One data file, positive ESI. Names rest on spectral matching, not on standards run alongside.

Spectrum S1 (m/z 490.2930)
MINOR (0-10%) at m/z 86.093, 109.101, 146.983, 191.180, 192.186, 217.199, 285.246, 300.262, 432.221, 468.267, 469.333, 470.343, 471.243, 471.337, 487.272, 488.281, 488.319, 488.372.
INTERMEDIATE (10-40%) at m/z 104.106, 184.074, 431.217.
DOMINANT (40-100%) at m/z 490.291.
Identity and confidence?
[M+Na]+ of C22H46NO7P. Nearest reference: LPC 14:0; the fit is partial. Eluted at 6.7 min.
Assigned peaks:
  104.106: C5H14NO+
  109.101: C8H13+
  146.983: C2H5NaO4P+
  431.217: C19H37NaO7P+
  490.291: C22H46NNaO7P+ (precursor)

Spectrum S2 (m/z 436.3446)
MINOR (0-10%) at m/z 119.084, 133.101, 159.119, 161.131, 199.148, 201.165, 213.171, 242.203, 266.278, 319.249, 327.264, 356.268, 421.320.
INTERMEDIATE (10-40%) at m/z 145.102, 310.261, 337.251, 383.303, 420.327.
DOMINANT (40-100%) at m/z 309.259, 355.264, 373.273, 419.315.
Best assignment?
Likely formula C26H42O4 ([M+NH4]+, ion C26H46NO4+). Confidence 0.93. Eluted at 8.2 min.
Structure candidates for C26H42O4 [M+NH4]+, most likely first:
  CCOC(=O)CCC(C)C1CCC2C3CCC4CC(O)CCC4(C)C3CC(=O)C12C (in silico) (10%)
  none of these (90%)
Assigned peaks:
  119.084: C9H11+
  133.101: C10H13+
  145.102: C11H13+
  161.131: C12H17+
  199.148: C15H19+
  201.165: C15H21+
  309.259: C23H33+
  337.251: C24H33O+
  355.264: C24H35O2+
  373.273: C24H37O3+
  419.315: C26H43O4+

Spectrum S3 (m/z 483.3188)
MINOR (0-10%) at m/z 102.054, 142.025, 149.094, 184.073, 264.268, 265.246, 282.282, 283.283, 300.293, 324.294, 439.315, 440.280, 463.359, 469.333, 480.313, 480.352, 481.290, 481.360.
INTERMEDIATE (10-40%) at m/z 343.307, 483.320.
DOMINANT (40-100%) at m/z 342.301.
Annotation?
Ion formula C22H48N2O7P+; adduct and structure open. Confidence 0.95. Eluted at 6.5 min.
Assigned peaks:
  102.054: C4H8NO2+
  184.073: C5H15NO4P+
  264.268: C18H34N+
  342.301: C20H40NO3+
  483.320: C22H48N2O7P+ (precursor)

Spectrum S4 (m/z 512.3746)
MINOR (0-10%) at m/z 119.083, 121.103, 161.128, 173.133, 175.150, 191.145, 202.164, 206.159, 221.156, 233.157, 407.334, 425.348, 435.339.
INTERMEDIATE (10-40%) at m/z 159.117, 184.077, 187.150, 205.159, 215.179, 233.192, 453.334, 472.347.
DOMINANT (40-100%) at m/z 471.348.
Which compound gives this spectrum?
Ion formula C32H50NO4+; adduct and structure open. This ion alone may not settle the call. Confidence 0.94. Eluted at 6.4 min.
Assigned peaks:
  159.117: C12H15+
  173.133: C13H17+
  184.077: C12H10NO+
  205.159: C14H21O+
  215.179: C16H23+
  233.192: C16H25O+
  407.334: C29H43O+
  453.334: C30H45O3+
  471.348: C30H47O4+

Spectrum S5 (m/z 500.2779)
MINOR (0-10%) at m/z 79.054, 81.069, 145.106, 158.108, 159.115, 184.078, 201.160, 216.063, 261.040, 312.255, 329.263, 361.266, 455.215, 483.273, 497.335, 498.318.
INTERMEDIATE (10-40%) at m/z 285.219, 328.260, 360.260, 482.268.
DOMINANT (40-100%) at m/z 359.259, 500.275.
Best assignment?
Ion formula C25H43NO7P+; adduct and structure open. Confidence 0.99. Eluted at 6.9 min.
Assigned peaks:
  79.054: C6H7+
  81.069: C6H9+
  285.219: C20H29O+
  312.255: C18H34NO3+
  359.259: C23H35O3+
  455.215: C23H36O7P+
  482.268: C25H41NO6P+
  500.275: C25H43NO7P+ (precursor)

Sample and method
Species: Mus musculus
Instrument: maXis
Preparation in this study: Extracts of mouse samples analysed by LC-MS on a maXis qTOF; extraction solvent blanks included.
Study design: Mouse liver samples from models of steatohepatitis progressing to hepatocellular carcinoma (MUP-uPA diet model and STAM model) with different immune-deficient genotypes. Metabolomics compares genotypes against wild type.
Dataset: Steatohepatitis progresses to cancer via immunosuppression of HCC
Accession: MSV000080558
